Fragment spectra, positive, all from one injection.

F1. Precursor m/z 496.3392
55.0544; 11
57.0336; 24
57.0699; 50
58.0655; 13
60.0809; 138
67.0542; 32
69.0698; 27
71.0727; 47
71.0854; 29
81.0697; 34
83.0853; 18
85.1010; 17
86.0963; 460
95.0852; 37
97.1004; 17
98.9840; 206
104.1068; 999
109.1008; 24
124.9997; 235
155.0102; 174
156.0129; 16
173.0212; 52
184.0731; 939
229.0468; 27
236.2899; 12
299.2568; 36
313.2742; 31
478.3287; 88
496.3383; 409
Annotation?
Level 3: LPC 16:0 | C24H50NO7P | [M+H]+. Retention time: 7.3 min.
Peak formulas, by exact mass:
  m/z 57.0699 C4H9+
  m/z 60.0809 C3H10N+
  m/z 86.0963 C5H12N+
  m/z 98.9840 H4O4P+
  m/z 104.1068 C5H14NO+
  m/z 124.9997 C2H6O4P+
  m/z 155.0102 C3H8O5P+
  m/z 173.0212 C3H10O6P+
  m/z 184.0731 C5H15NO4P+
  m/z 478.3287 C24H49NO6P+
  m/z 496.3383 C24H51NO7P+ precursor

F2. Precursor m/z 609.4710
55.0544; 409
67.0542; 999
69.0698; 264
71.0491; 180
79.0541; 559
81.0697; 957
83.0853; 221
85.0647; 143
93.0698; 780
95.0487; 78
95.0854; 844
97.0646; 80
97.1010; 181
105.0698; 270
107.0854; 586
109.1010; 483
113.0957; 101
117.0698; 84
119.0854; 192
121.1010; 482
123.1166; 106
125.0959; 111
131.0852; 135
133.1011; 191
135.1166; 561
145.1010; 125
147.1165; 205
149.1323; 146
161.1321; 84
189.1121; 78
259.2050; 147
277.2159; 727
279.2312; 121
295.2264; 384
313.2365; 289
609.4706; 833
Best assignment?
Ion formula C36H65O7+; adduct and structure open. Another ion of the same compound would help confirm this. Confidence 0.94. Retention time: 7.2 min.
Peak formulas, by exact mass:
  m/z 55.0544 C4H7+
  m/z 67.0542 C5H7+
  m/z 69.0698 C5H9+
  m/z 71.0491 C4H7O+
  m/z 79.0541 C6H7+
  m/z 81.0697 C6H9+
  m/z 83.0853 C6H11+
  m/z 85.0647 C5H9O+
  m/z 93.0698 C7H9+
  m/z 95.0487 C6H7O+
  m/z 95.0854 C7H11+
  m/z 97.0646 C6H9O+
  m/z 97.1010 C7H13+
  m/z 105.0698 C8H9+
  m/z 107.0854 C8H11+
  m/z 109.1010 C8H13+
  m/z 113.0957 C7H13O+
  m/z 117.0698 C9H9+
  m/z 119.0854 C9H11+
  m/z 121.1010 C9H13+
  m/z 123.1166 C9H15+
  m/z 125.0959 C8H13O+
  m/z 131.0852 C10H11+
  m/z 133.1011 C10H13+
  m/z 135.1166 C10H15+
  m/z 145.1010 C11H13+
  m/z 147.1165 C11H15+
  m/z 149.1323 C11H17+
  m/z 161.1321 C12H17+
  m/z 189.1121 C9H17O4+
  m/z 259.2050 C18H27O+
  m/z 277.2159 C18H29O2+
  m/z 279.2312 C18H31O2+
  m/z 295.2264 C18H31O3+
  m/z 313.2365 C18H33O4+
  m/z 609.4706 C36H65O7+ precursor

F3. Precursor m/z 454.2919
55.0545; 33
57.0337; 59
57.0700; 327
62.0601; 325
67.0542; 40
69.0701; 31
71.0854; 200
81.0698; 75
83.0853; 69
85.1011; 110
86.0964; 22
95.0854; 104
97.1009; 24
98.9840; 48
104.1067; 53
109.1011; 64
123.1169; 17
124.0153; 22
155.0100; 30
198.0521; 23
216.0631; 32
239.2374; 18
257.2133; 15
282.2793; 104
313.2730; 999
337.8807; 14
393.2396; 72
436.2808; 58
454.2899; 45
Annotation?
LPE 16:0, C21H44NO7P, [M+H]+; lysophosphatidylethanolamine by its class-specific fragments. Retention time: 7.3 min.
Peak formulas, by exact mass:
  m/z 57.0337 C3H5O+
  m/z 57.0700 C4H9+
  m/z 62.0601 C2H8NO+
  m/z 67.0542 C5H7+
  m/z 71.0854 C5H11+
  m/z 81.0698 C6H9+
  m/z 83.0853 C6H11+
  m/z 85.1011 C6H13+
  m/z 95.0854 C7H11+
  m/z 98.9840 H4O4P+
  m/z 109.1011 C8H13+
  m/z 282.2793 C18H36NO+
  m/z 313.2730 C19H37O3+
  m/z 393.2396 C19H38O6P+
  m/z 436.2808 C21H43NO6P+
  m/z 454.2899 C21H45NO7P+ precursor

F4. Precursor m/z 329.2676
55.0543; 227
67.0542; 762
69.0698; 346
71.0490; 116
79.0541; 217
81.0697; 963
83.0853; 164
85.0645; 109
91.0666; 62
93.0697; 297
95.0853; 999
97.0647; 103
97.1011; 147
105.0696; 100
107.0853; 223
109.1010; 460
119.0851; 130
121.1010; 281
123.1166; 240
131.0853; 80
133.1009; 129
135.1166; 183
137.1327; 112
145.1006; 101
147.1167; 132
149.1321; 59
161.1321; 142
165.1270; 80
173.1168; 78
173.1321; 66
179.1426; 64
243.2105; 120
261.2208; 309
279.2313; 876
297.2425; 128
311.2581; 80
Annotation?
Ion C19H37O4+, likely [M+H]+ of C19H36O4; structure open. Confidence 0.87. Retention time: 7.2 min.
Peak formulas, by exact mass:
  m/z 55.0543 C4H7+
  m/z 67.0542 C5H7+
  m/z 69.0698 C5H9+
  m/z 71.0490 C4H7O+
  m/z 79.0541 C6H7+
  m/z 81.0697 C6H9+
  m/z 83.0853 C6H11+
  m/z 85.0645 C5H9O+
  m/z 93.0697 C7H9+
  m/z 95.0853 C7H11+
  m/z 97.0647 C6H9O+
  m/z 97.1011 C7H13+
  m/z 105.0696 C8H9+
  m/z 107.0853 C8H11+
  m/z 109.1010 C8H13+
  m/z 119.0851 C9H11+
  m/z 121.1010 C9H13+
  m/z 123.1166 C9H15+
  m/z 131.0853 C10H11+
  m/z 133.1009 C10H13+
  m/z 135.1166 C10H15+
  m/z 137.1327 C10H17+
  m/z 145.1006 C11H13+
  m/z 147.1167 C11H15+
  m/z 149.1321 C11H17+
  m/z 161.1321 C12H17+
  m/z 165.1270 C11H17O+
  m/z 173.1168 C9H17O3+
  m/z 173.1321 C13H17+
  m/z 179.1426 C12H19O+
  m/z 243.2105 C18H27+
  m/z 261.2208 C18H29O+
  m/z 279.2313 C18H31O2+
  m/z 297.2425 C18H33O3+
  m/z 311.2581 C19H35O3+

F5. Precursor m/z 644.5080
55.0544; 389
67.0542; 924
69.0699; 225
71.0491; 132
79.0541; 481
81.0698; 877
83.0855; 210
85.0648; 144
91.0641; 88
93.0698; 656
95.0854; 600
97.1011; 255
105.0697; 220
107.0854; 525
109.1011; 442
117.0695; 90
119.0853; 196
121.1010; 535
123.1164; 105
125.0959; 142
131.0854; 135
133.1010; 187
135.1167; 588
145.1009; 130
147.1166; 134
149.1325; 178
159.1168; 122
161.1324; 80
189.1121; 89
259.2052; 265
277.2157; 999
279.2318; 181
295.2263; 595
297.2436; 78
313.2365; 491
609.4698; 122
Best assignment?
Ion C36H70NO8+, likely [M+NH4]+ of C36H66O8; structure open. Confidence 0.95. Retention time: 7.2 min.
Peak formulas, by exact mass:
  m/z 55.0544 C4H7+
  m/z 67.0542 C5H7+
  m/z 69.0699 C5H9+
  m/z 71.0491 C4H7O+
  m/z 79.0541 C6H7+
  m/z 81.0698 C6H9+
  m/z 83.0855 C6H11+
  m/z 85.0648 C5H9O+
  m/z 93.0698 C7H9+
  m/z 95.0854 C7H11+
  m/z 97.1011 C7H13+
  m/z 105.0697 C8H9+
  m/z 107.0854 C8H11+
  m/z 109.1011 C8H13+
  m/z 117.0695 C9H9+
  m/z 119.0853 C9H11+
  m/z 121.1010 C9H13+
  m/z 123.1164 C9H15+
  m/z 125.0959 C8H13O+
  m/z 131.0854 C10H11+
  m/z 133.1010 C10H13+
  m/z 135.1167 C10H15+
  m/z 145.1009 C11H13+
  m/z 147.1166 C11H15+
  m/z 149.1325 C11H17+
  m/z 159.1168 C12H15+
  m/z 161.1324 C12H17+
  m/z 189.1121 C9H17O4+
  m/z 259.2052 C18H27O+
  m/z 277.2157 C18H29O2+
  m/z 279.2318 C18H31O2+
  m/z 295.2263 C18H31O3+
  m/z 313.2365 C18H33O4+
  m/z 609.4698 C36H65O7+

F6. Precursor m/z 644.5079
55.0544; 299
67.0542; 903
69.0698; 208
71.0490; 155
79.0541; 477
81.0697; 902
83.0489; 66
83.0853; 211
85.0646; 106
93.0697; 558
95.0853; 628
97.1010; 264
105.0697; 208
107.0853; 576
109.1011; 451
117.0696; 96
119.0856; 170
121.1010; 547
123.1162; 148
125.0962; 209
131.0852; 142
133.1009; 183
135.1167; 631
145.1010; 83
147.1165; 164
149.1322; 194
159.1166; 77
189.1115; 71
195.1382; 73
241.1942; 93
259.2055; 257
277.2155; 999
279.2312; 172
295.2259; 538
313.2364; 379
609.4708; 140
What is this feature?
Ion C36H70NO8+, likely [M+NH4]+ of C36H66O8; structure open. Class: Fatty Acyls. Confidence 0.95. Retention time: 7.2 min.
Peak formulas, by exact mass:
  m/z 55.0544 C4H7+
  m/z 67.0542 C5H7+
  m/z 69.0698 C5H9+
  m/z 71.0490 C4H7O+
  m/z 79.0541 C6H7+
  m/z 81.0697 C6H9+
  m/z 83.0489 C5H7O+
  m/z 83.0853 C6H11+
  m/z 85.0646 C5H9O+
  m/z 93.0697 C7H9+
  m/z 95.0853 C7H11+
  m/z 97.1010 C7H13+
  m/z 105.0697 C8H9+
  m/z 107.0853 C8H11+
  m/z 109.1011 C8H13+
  m/z 117.0696 C9H9+
  m/z 119.0856 C9H11+
  m/z 121.1010 C9H13+
  m/z 123.1162 C9H15+
  m/z 125.0962 C8H13O+
  m/z 131.0852 C10H11+
  m/z 133.1009 C10H13+
  m/z 135.1167 C10H15+
  m/z 145.1010 C11H13+
  m/z 147.1165 C11H15+
  m/z 149.1322 C11H17+
  m/z 159.1166 C12H15+
  m/z 189.1115 C9H17O4+
  m/z 195.1382 C12H19O2+
  m/z 241.1942 C18H25+
  m/z 259.2055 C18H27O+
  m/z 277.2155 C18H29O2+
  m/z 279.2312 C18H31O2+
  m/z 295.2259 C18H31O3+
  m/z 313.2364 C18H33O4+
  m/z 609.4708 C36H65O7+

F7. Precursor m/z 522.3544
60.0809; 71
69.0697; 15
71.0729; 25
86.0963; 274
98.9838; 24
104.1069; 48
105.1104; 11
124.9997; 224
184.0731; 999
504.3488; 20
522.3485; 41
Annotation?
[M+H]+ of LPC 18:1, C26H52NO7P (rule-based lipid annotation). Double-bond position and branching are not determined. Retention time: 7.3 min.
Peak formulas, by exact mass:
  m/z 60.0809 C3H10N+
  m/z 86.0963 C5H12N+
  m/z 104.1069 C5H14NO+
  m/z 124.9997 C2H6O4P+
  m/z 184.0731 C5H15NO4P+
  m/z 522.3485 C26H53NO7P+ precursor

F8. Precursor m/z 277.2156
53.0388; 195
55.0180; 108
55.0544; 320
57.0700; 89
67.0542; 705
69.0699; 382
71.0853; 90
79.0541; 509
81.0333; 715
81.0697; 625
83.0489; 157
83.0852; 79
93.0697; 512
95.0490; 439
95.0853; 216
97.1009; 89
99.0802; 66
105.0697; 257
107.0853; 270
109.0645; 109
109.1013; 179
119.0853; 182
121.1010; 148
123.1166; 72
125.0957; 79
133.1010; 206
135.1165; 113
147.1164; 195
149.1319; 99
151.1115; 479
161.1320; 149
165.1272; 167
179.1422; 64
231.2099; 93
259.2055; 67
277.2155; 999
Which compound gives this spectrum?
Ion formula C18H29O2+; adduct and structure open. Confidence 1.00. Retention time: 7.2 min.
Peak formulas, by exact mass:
  m/z 53.0388 C4H5+
  m/z 55.0180 C3H3O+
  m/z 55.0544 C4H7+
  m/z 57.0700 C4H9+
  m/z 67.0542 C5H7+
  m/z 69.0699 C5H9+
  m/z 71.0853 C5H11+
  m/z 79.0541 C6H7+
  m/z 81.0333 C5H5O+
  m/z 81.0697 C6H9+
  m/z 83.0489 C5H7O+
  m/z 83.0852 C6H11+
  m/z 93.0697 C7H9+
  m/z 95.0490 C6H7O+
  m/z 95.0853 C7H11+
  m/z 97.1009 C7H13+
  m/z 99.0802 C6H11O+
  m/z 105.0697 C8H9+
  m/z 107.0853 C8H11+
  m/z 109.0645 C7H9O+
  m/z 109.1013 C8H13+
  m/z 119.0853 C9H11+
  m/z 121.1010 C9H13+
  m/z 123.1166 C9H15+
  m/z 125.0957 C8H13O+
  m/z 133.1010 C10H13+
  m/z 135.1165 C10H15+
  m/z 147.1164 C11H15+
  m/z 149.1319 C11H17+
  m/z 151.1115 C10H15O+
  m/z 161.1320 C12H17+
  m/z 165.1272 C11H17O+
  m/z 179.1422 C12H19O+
  m/z 231.2099 C17H27+
  m/z 259.2055 C18H27O+
  m/z 277.2155 C18H29O2+ precursor

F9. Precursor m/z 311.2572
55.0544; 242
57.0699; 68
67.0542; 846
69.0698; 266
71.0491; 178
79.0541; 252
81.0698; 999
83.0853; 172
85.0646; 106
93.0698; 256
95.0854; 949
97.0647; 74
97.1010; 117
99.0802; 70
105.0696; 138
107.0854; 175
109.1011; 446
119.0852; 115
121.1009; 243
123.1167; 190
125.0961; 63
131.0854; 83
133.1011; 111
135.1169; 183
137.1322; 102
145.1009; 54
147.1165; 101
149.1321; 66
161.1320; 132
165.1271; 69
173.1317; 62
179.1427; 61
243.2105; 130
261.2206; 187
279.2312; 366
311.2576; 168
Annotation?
Ion formula C19H35O3+; adduct and structure open. Class: Fatty Acyls. Confidence 1.00. Retention time: 7.2 min.
Peak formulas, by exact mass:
  m/z 55.0544 C4H7+
  m/z 57.0699 C4H9+
  m/z 67.0542 C5H7+
  m/z 69.0698 C5H9+
  m/z 71.0491 C4H7O+
  m/z 79.0541 C6H7+
  m/z 81.0698 C6H9+
  m/z 83.0853 C6H11+
  m/z 85.0646 C5H9O+
  m/z 93.0698 C7H9+
  m/z 95.0854 C7H11+
  m/z 97.0647 C6H9O+
  m/z 97.1010 C7H13+
  m/z 99.0802 C6H11O+
  m/z 105.0696 C8H9+
  m/z 107.0854 C8H11+
  m/z 109.1011 C8H13+
  m/z 119.0852 C9H11+
  m/z 121.1009 C9H13+
  m/z 123.1167 C9H15+
  m/z 125.0961 C8H13O+
  m/z 131.0854 C10H11+
  m/z 133.1011 C10H13+
  m/z 135.1169 C10H15+
  m/z 137.1322 C10H17+
  m/z 145.1009 C11H13+
  m/z 147.1165 C11H15+
  m/z 149.1321 C11H17+
  m/z 161.1320 C12H17+
  m/z 165.1271 C11H17O+
  m/z 179.1427 C12H19O+
  m/z 243.2105 C18H27+
  m/z 261.2206 C18H29O+
  m/z 279.2312 C18H31O2+
  m/z 311.2576 C19H35O3+ precursor

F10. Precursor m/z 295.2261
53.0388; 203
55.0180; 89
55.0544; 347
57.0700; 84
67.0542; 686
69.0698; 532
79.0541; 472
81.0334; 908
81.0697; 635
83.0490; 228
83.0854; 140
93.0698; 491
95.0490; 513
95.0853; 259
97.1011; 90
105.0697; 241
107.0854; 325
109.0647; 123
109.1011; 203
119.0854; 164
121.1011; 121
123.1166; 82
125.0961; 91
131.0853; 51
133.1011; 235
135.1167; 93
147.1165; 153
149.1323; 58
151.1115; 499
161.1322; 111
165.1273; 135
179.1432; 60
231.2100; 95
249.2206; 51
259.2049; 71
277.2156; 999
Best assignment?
Ion formula C18H31O3+; adduct and structure open. Confidence 1.00. Retention time: 7.2 min.
Peak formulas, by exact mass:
  m/z 53.0388 C4H5+
  m/z 55.0180 C3H3O+
  m/z 55.0544 C4H7+
  m/z 57.0700 C4H9+
  m/z 67.0542 C5H7+
  m/z 69.0698 C5H9+
  m/z 79.0541 C6H7+
  m/z 81.0334 C5H5O+
  m/z 81.0697 C6H9+
  m/z 83.0490 C5H7O+
  m/z 83.0854 C6H11+
  m/z 93.0698 C7H9+
  m/z 95.0490 C6H7O+
  m/z 95.0853 C7H11+
  m/z 97.1011 C7H13+
  m/z 105.0697 C8H9+
  m/z 107.0854 C8H11+
  m/z 109.0647 C7H9O+
  m/z 109.1011 C8H13+
  m/z 119.0854 C9H11+
  m/z 121.1011 C9H13+
  m/z 123.1166 C9H15+
  m/z 125.0961 C8H13O+
  m/z 131.0853 C10H11+
  m/z 133.1011 C10H13+
  m/z 135.1167 C10H15+
  m/z 147.1165 C11H15+
  m/z 149.1323 C11H17+
  m/z 151.1115 C10H15O+
  m/z 161.1322 C12H17+
  m/z 165.1273 C11H17O+
  m/z 179.1432 C12H19O+
  m/z 231.2100 C17H27+
  m/z 249.2206 C17H29O+
  m/z 259.2049 C18H27O+
  m/z 277.2156 C18H29O2+

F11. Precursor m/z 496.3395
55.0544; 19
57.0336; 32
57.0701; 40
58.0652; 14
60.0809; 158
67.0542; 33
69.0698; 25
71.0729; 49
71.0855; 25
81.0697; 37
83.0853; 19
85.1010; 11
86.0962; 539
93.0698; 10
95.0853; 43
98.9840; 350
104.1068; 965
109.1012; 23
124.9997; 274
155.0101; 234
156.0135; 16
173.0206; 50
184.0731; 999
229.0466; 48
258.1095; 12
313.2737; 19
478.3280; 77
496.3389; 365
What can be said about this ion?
Lipid: LPC 16:0 (C24H50NO7P, [M+H]+). Retention time: 7.2 min.
Peak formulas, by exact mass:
  m/z 57.0701 C4H9+
  m/z 60.0809 C3H10N+
  m/z 86.0962 C5H12N+
  m/z 95.0853 C7H11+
  m/z 98.9840 H4O4P+
  m/z 104.1068 C5H14NO+
  m/z 124.9997 C2H6O4P+
  m/z 155.0101 C3H8O5P+
  m/z 173.0206 C3H10O6P+
  m/z 184.0731 C5H15NO4P+
  m/z 229.0466 C6H14O7P+
  m/z 478.3280 C24H49NO6P+
  m/z 496.3389 C24H51NO7P+ precursor

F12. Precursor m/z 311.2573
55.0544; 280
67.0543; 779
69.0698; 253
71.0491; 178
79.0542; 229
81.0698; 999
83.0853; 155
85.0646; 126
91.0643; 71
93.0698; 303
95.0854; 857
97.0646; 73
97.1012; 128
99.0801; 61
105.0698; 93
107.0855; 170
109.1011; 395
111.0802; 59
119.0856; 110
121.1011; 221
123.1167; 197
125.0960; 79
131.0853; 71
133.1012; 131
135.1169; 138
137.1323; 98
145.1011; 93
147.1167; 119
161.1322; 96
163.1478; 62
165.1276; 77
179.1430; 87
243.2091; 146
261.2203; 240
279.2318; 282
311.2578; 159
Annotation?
Ion formula C19H35O3+; adduct and structure open. Confidence 1.00. Retention time: 7.3 min.
Peak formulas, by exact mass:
  m/z 55.0544 C4H7+
  m/z 67.0543 C5H7+
  m/z 69.0698 C5H9+
  m/z 71.0491 C4H7O+
  m/z 79.0542 C6H7+
  m/z 81.0698 C6H9+
  m/z 83.0853 C6H11+
  m/z 85.0646 C5H9O+
  m/z 93.0698 C7H9+
  m/z 95.0854 C7H11+
  m/z 97.0646 C6H9O+
  m/z 97.1012 C7H13+
  m/z 99.0801 C6H11O+
  m/z 105.0698 C8H9+
  m/z 107.0855 C8H11+
  m/z 109.1011 C8H13+
  m/z 111.0802 C7H11O+
  m/z 119.0856 C9H11+
  m/z 121.1011 C9H13+
  m/z 123.1167 C9H15+
  m/z 125.0960 C8H13O+
  m/z 131.0853 C10H11+
  m/z 133.1012 C10H13+
  m/z 135.1169 C10H15+
  m/z 137.1323 C10H17+
  m/z 145.1011 C11H13+
  m/z 147.1167 C11H15+
  m/z 161.1322 C12H17+
  m/z 163.1478 C12H19+
  m/z 165.1276 C11H17O+
  m/z 179.1430 C12H19O+
  m/z 261.2203 C18H29O+
  m/z 279.2318 C18H31O2+
  m/z 311.2578 C19H35O3+ precursor

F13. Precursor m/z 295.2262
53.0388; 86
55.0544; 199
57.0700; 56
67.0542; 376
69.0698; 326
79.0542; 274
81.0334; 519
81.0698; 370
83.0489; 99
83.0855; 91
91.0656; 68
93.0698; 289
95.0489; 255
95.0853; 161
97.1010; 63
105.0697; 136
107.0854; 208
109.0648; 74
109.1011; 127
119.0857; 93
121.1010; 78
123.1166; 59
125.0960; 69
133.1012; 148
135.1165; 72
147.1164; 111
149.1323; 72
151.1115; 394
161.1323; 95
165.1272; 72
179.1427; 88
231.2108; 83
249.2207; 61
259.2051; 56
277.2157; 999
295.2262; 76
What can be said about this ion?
Ion formula C18H31O3+; adduct and structure open. Confidence 1.00. Retention time: 7.2 min.
Peak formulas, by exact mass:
  m/z 53.0388 C4H5+
  m/z 55.0544 C4H7+
  m/z 57.0700 C4H9+
  m/z 67.0542 C5H7+
  m/z 69.0698 C5H9+
  m/z 79.0542 C6H7+
  m/z 81.0334 C5H5O+
  m/z 81.0698 C6H9+
  m/z 83.0489 C5H7O+
  m/z 83.0855 C6H11+
  m/z 93.0698 C7H9+
  m/z 95.0489 C6H7O+
  m/z 95.0853 C7H11+
  m/z 97.1010 C7H13+
  m/z 105.0697 C8H9+
  m/z 107.0854 C8H11+
  m/z 109.0648 C7H9O+
  m/z 109.1011 C8H13+
  m/z 119.0857 C9H11+
  m/z 121.1010 C9H13+
  m/z 123.1166 C9H15+
  m/z 125.0960 C8H13O+
  m/z 133.1012 C10H13+
  m/z 135.1165 C10H15+
  m/z 147.1164 C11H15+
  m/z 149.1323 C11H17+
  m/z 151.1115 C10H15O+
  m/z 161.1323 C12H17+
  m/z 165.1272 C11H17O+
  m/z 179.1427 C12H19O+
  m/z 231.2108 C17H27+
  m/z 249.2207 C17H29O+
  m/z 259.2051 C18H27O+
  m/z 277.2157 C18H29O2+
  m/z 295.2262 C18H31O3+ precursor

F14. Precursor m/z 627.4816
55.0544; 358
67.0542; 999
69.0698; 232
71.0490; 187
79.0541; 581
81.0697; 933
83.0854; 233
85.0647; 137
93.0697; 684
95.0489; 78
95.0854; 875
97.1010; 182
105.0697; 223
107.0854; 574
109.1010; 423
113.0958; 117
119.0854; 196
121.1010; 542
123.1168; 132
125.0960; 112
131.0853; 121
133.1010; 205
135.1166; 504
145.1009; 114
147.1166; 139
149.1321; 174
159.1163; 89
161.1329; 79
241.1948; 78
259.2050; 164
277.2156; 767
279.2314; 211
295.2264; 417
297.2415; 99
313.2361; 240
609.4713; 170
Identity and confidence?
Ion formula C36H67O8+; adduct and structure open. Confidence 0.96. Retention time: 7.2 min.
Peak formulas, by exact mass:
  m/z 55.0544 C4H7+
  m/z 67.0542 C5H7+
  m/z 69.0698 C5H9+
  m/z 71.0490 C4H7O+
  m/z 79.0541 C6H7+
  m/z 81.0697 C6H9+
  m/z 83.0854 C6H11+
  m/z 85.0647 C5H9O+
  m/z 93.0697 C7H9+
  m/z 95.0489 C6H7O+
  m/z 95.0854 C7H11+
  m/z 97.1010 C7H13+
  m/z 105.0697 C8H9+
  m/z 107.0854 C8H11+
  m/z 109.1010 C8H13+
  m/z 113.0958 C7H13O+
  m/z 119.0854 C9H11+
  m/z 121.1010 C9H13+
  m/z 123.1168 C9H15+
  m/z 125.0960 C8H13O+
  m/z 131.0853 C10H11+
  m/z 133.1010 C10H13+
  m/z 135.1166 C10H15+
  m/z 145.1009 C11H13+
  m/z 147.1166 C11H15+
  m/z 149.1321 C11H17+
  m/z 159.1163 C12H15+
  m/z 161.1329 C12H17+
  m/z 241.1948 C18H25+
  m/z 259.2050 C18H27O+
  m/z 277.2156 C18H29O2+
  m/z 279.2314 C18H31O2+
  m/z 295.2264 C18H31O3+
  m/z 297.2415 C18H33O3+
  m/z 313.2361 C18H33O4+
  m/z 609.4713 C36H65O7+

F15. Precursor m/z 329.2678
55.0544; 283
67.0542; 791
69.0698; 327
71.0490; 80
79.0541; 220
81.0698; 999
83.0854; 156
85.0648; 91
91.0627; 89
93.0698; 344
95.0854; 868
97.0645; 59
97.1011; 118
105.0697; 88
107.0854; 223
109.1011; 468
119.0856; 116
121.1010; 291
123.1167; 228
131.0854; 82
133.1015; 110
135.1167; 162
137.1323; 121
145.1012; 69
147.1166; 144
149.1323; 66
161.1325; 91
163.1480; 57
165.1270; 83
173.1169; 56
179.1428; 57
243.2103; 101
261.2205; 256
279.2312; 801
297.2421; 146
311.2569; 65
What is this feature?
Ion C19H37O4+, likely [M+H]+ of C19H36O4; structure open. Confidence 0.87. Retention time: 7.3 min.
Peak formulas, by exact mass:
  m/z 55.0544 C4H7+
  m/z 67.0542 C5H7+
  m/z 69.0698 C5H9+
  m/z 71.0490 C4H7O+
  m/z 79.0541 C6H7+
  m/z 81.0698 C6H9+
  m/z 83.0854 C6H11+
  m/z 85.0648 C5H9O+
  m/z 93.0698 C7H9+
  m/z 95.0854 C7H11+
  m/z 97.0645 C6H9O+
  m/z 97.1011 C7H13+
  m/z 105.0697 C8H9+
  m/z 107.0854 C8H11+
  m/z 109.1011 C8H13+
  m/z 119.0856 C9H11+
  m/z 121.1010 C9H13+
  m/z 123.1167 C9H15+
  m/z 131.0854 C10H11+
  m/z 133.1015 C10H13+
  m/z 135.1167 C10H15+
  m/z 137.1323 C10H17+
  m/z 145.1012 C11H13+
  m/z 147.1166 C11H15+
  m/z 149.1323 C11H17+
  m/z 161.1325 C12H17+
  m/z 163.1480 C12H19+
  m/z 165.1270 C11H17O+
  m/z 173.1169 C9H17O3+
  m/z 179.1428 C12H19O+
  m/z 243.2103 C18H27+
  m/z 261.2205 C18H29O+
  m/z 279.2312 C18H31O2+
  m/z 297.2421 C18H33O3+
  m/z 311.2569 C19H35O3+

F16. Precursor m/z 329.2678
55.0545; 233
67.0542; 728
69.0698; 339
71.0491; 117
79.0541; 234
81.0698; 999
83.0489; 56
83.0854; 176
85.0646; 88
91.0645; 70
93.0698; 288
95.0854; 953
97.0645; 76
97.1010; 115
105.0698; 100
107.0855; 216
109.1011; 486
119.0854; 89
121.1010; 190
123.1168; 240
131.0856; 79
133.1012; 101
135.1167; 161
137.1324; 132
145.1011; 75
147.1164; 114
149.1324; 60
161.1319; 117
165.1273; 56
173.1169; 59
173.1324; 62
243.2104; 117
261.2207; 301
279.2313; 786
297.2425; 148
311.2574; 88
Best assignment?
Ion C19H37O4+, likely [M+H]+ of C19H36O4; structure open. Confidence 0.87. Retention time: 7.2 min.
Peak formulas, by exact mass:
  m/z 55.0545 C4H7+
  m/z 67.0542 C5H7+
  m/z 69.0698 C5H9+
  m/z 71.0491 C4H7O+
  m/z 79.0541 C6H7+
  m/z 81.0698 C6H9+
  m/z 83.0489 C5H7O+
  m/z 83.0854 C6H11+
  m/z 85.0646 C5H9O+
  m/z 93.0698 C7H9+
  m/z 95.0854 C7H11+
  m/z 97.0645 C6H9O+
  m/z 97.1010 C7H13+
  m/z 105.0698 C8H9+
  m/z 107.0855 C8H11+
  m/z 109.1011 C8H13+
  m/z 119.0854 C9H11+
  m/z 121.1010 C9H13+
  m/z 123.1168 C9H15+
  m/z 131.0856 C10H11+
  m/z 133.1012 C10H13+
  m/z 135.1167 C10H15+
  m/z 137.1324 C10H17+
  m/z 145.1011 C11H13+
  m/z 147.1164 C11H15+
  m/z 149.1324 C11H17+
  m/z 161.1319 C12H17+
  m/z 165.1273 C11H17O+
  m/z 173.1169 C9H17O3+
  m/z 173.1324 C13H17+
  m/z 243.2104 C18H27+
  m/z 261.2207 C18H29O+
  m/z 279.2313 C18H31O2+
  m/z 297.2425 C18H33O3+
  m/z 311.2574 C19H35O3+

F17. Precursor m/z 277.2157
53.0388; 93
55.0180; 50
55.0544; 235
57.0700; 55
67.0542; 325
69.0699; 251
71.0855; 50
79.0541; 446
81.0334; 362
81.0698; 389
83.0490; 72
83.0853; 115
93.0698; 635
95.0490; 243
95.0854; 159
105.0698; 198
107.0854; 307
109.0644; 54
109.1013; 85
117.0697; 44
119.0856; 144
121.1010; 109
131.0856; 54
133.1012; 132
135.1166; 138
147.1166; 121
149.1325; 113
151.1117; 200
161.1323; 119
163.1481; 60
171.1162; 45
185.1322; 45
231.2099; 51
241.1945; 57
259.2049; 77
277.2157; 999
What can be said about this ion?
Ion formula C18H29O2+; adduct and structure open. Confidence 1.00. Retention time: 7.3 min.
Peak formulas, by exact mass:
  m/z 53.0388 C4H5+
  m/z 55.0180 C3H3O+
  m/z 55.0544 C4H7+
  m/z 57.0700 C4H9+
  m/z 67.0542 C5H7+
  m/z 69.0699 C5H9+
  m/z 71.0855 C5H11+
  m/z 79.0541 C6H7+
  m/z 81.0334 C5H5O+
  m/z 81.0698 C6H9+
  m/z 83.0490 C5H7O+
  m/z 83.0853 C6H11+
  m/z 93.0698 C7H9+
  m/z 95.0490 C6H7O+
  m/z 95.0854 C7H11+
  m/z 105.0698 C8H9+
  m/z 107.0854 C8H11+
  m/z 109.0644 C7H9O+
  m/z 109.1013 C8H13+
  m/z 117.0697 C9H9+
  m/z 119.0856 C9H11+
  m/z 121.1010 C9H13+
  m/z 131.0856 C10H11+
  m/z 133.1012 C10H13+
  m/z 135.1166 C10H15+
  m/z 147.1166 C11H15+
  m/z 149.1325 C11H17+
  m/z 151.1117 C10H15O+
  m/z 161.1323 C12H17+
  m/z 163.1481 C12H19+
  m/z 231.2099 C17H27+
  m/z 241.1945 C18H25+
  m/z 259.2049 C18H27O+
  m/z 277.2157 C18H29O2+ precursor

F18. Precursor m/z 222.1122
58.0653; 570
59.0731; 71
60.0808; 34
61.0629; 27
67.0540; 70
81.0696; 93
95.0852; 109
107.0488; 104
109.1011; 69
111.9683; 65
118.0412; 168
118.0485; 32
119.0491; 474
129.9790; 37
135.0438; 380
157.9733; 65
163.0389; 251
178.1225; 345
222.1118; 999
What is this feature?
Ion formula C12H16NO3+; adduct and structure open. Confidence 1.00. Retention time: 7.3 min.
Peak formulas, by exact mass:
  m/z 58.0653 C3H8N+
  m/z 60.0808 C3H10N+
  m/z 67.0540 C5H7+
  m/z 81.0696 C6H9+
  m/z 95.0852 C7H11+
  m/z 107.0488 C7H7O+
  m/z 109.1011 C8H13+
  m/z 118.0412 C8H6O+•
  m/z 119.0491 C8H7O+
  m/z 135.0438 C8H7O2+
  m/z 163.0389 C9H7O3+
  m/z 178.1225 C11H16NO+
  m/z 222.1118 C12H16NO3+ precursor

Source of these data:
Species: Mus musculus
Acquired on: Q Exactive
Run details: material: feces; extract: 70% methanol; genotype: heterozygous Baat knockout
Dataset: BAAT knockout mouse metabolome
Tags: Mouse, bile acid, BAAT
MassIVE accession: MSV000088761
